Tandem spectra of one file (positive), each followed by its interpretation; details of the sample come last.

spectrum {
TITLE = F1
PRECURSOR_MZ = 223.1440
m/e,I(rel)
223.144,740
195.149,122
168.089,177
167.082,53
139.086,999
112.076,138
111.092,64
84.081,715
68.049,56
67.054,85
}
No confident match or formula. RT 825 s. Collision energy 50.

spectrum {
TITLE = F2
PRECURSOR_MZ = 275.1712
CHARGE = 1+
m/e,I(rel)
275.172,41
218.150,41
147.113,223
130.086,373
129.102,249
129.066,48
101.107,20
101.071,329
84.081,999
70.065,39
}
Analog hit: a known compound | NC(CCCCNC(=O)CCC(N)C(=O)O)C(=O)O | [M+H]+ | delta -0.9840 | +HN -O. So [M+H]+ of C11H22N4O4. The link is tentative. RT 829 s. Collision energy 50.
Assigned peaks: 275.172 C11H23N4O4+ precursor; 147.113 C6H15N2O2+; 130.086 C6H12NO2+; 129.102 C6H13N2O+; 129.066 C5H9N2O2+; 101.107 C5H13N2+; 101.071 C4H9N2O+; 84.081 C5H10N+; 70.065 C4H8N+

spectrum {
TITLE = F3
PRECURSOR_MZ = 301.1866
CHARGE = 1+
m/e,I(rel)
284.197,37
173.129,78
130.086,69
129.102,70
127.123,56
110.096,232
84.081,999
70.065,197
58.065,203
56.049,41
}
Likely formula C13H24N4O4 ([M+H]+, ion C13H25N4O4+). Estimated probability 0.98. RT 821 s. Collision energy 50.
Assigned peaks: 173.129 C8H17N2O2+; 130.086 C6H12NO2+; 129.102 C6H13N2O+; 127.123 C7H15N2+; 110.096 C7H12N+; 84.081 C5H10N+; 70.065 C4H8N+; 58.065 C3H8N+; 56.049 C3H6N+

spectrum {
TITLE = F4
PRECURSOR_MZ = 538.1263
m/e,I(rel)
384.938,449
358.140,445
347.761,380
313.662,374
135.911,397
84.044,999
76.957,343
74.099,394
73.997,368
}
Unknown. RT 825 s. Collision energy 50.

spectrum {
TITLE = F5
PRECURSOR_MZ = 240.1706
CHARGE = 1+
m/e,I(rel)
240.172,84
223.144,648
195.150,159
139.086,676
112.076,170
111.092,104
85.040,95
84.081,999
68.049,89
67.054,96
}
Composition C12H22N3O2+; not identified further. Estimated probability 0.94. RT 823 s. Collision energy 50.
Assigned peaks: 240.172 C12H22N3O2+ precursor; 223.144 C12H19N2O2+ (loss of NH3); 195.150 C11H19N2O+ (loss of CH3NO); 139.086 C7H11N2O+; 112.076 C6H10NO+; 111.092 C6H11N2+; 85.040 C3H5N2O+; 84.081 C5H10N+; 68.049 C4H6N+; 67.054 C5H7+

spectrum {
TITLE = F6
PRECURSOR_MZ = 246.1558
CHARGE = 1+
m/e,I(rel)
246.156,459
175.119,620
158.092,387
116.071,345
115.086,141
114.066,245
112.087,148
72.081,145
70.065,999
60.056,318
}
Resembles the [M+H]+ spectrum of Valylarginine (CC(C)C(N)C(=O)NC(CCCN=C(N)N)C(=O)O, m/z 274.1874); the precursor differs by -C2H4. Ion C9H20N5O3+, neutral C9H19N5O3. Treat the relationship as a lead only. RT 822 s. Collision energy 50.
Assigned peaks: 246.156 C9H20N5O3+ precursor; 175.119 C6H15N4O2+ (loss of C3H5NO); 158.092 C6H12N3O2+ (loss of C3H8N2O); 116.071 C5H10NO2+; 115.086 C5H11N2O+; 114.066 C4H8N3O+; 112.087 C5H10N3+; 72.081 C4H10N+; 70.065 C4H8N+

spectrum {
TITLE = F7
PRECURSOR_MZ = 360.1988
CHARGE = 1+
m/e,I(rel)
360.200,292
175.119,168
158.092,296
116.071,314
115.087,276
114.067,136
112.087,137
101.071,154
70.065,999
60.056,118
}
Likely formula C13H25N7O5 ([M+H]+, ion C13H26N7O5+). Likely class: Polypeptides. Estimated probability 0.96. RT 818 s. Collision energy 50.
Assigned peaks: 360.200 C13H26N7O5+ precursor; 175.119 C6H15N4O2+; 158.092 C6H12N3O2+; 116.071 C5H10NO2+; 115.087 C5H11N2O+; 114.067 C4H8N3O+; 112.087 C5H10N3+; 101.071 C4H9N2O+; 70.065 C4H8N+

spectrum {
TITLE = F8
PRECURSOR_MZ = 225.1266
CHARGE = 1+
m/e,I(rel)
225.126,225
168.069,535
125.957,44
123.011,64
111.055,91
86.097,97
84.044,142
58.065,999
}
Composition C8H21N2O3S+; not identified further. Estimated probability 1.00. RT 825 s. Collision energy 50.
Possible structures for C8H21N2O3S [M]+ (probability): 3-aminopropyl-dimethyl-(3-sulfopropyl)azanium, C[N+](C)(CCCN)CCCS(=O)(=O)O 0.30; something else 0.70
Assigned peaks: 225.126 C8H21N2O3S+ precursor; 168.069 C5H14NO3S+ (loss of C3H7N); 123.011 C3H7O3S+; 111.055 C5H7N2O+; 86.097 C5H12N+; 84.044 C4H6NO+; 58.065 C3H8N+

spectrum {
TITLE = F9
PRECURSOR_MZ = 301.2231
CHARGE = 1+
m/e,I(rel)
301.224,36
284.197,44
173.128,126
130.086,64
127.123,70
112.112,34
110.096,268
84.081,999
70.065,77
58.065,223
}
Likely formula C14H28N4O3 ([M+H]+, ion C14H29N4O3+). Likely class: Carboxylic acids and derivatives. Estimated probability 0.85. RT 826 s. Collision energy 50.
Assigned peaks: 301.224 C14H29N4O3+ precursor; 284.197 C14H26N3O3+ (loss of NH3); 173.128 C8H17N2O2+; 130.086 C6H12NO2+; 127.123 C7H15N2+; 110.096 C7H12N+; 84.081 C5H10N+; 70.065 C4H8N+; 58.065 C3H8N+

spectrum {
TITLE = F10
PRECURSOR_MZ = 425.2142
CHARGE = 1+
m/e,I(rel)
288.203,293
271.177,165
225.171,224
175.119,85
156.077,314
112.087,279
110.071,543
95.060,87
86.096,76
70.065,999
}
Likely formula C18H28N6O6 ([M+H]+, ion C18H29N6O6+). Estimated probability 0.93. RT 831 s. Collision energy 50.
Assigned peaks: 288.203 C12H26N5O3+; 271.177 C12H23N4O3+; 225.171 C11H21N4O+; 175.119 C6H15N4O2+; 156.077 C6H10N3O2+; 112.087 C5H10N3+; 110.071 C5H8N3+; 95.060 C5H7N2+; 86.096 C5H12N+; 70.065 C4H8N+

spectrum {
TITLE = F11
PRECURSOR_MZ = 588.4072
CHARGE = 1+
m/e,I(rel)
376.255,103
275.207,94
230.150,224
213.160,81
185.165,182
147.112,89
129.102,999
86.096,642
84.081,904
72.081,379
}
Likely formula C27H53N7O7 ([M+H]+, ion C27H54N7O7+). Estimated probability 1.00. RT 827 s. Collision energy 50.
Possible structures for C27H53N7O7 [M+H]+ (probability): CCC(C)C(NC(=O)C(N)C(C)C)C(=O)NC(C(=O)NC(CCCCN)C(=O)NC(CCCCN)C(=O)O)C(C)O (in silico) 0.15; something else 0.85
Assigned peaks: 376.255 C16H34N5O5+; 275.207 C12H27N4O3+; 230.150 C10H20N3O3+; 213.160 C11H21N2O2+; 185.165 C10H21N2O+; 147.112 C6H15N2O2+; 129.102 C6H13N2O+; 86.096 C5H12N+; 84.081 C5H10N+; 72.081 C4H10N+

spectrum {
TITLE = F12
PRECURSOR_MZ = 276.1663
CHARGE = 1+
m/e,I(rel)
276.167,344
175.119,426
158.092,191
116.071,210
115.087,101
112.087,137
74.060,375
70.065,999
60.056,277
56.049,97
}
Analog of Valylarginine (CC(C)C(N)C(=O)NC(CCCN=C(N)N)C(=O)O); mass difference +1.9793, +O -CH2. That gives C10H21N5O4 ([M+H]+). The formula is firmer than the structure. RT 831 s. Collision energy 50.
Assigned peaks: 276.167 C10H22N5O4+ precursor; 175.119 C6H15N4O2+; 158.092 C6H12N3O2+; 116.071 C5H10NO2+; 115.087 C5H11N2O+; 112.087 C5H10N3+; 74.060 C3H8NO+; 70.065 C4H8N+

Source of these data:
Species: Escherichia coli
Acquired on: Thermo Orbitrap Exploris 240
Material: culture supernatant
Strain: clinical isolate
Time: 4 h
Dose: 4x MIC
Dataset: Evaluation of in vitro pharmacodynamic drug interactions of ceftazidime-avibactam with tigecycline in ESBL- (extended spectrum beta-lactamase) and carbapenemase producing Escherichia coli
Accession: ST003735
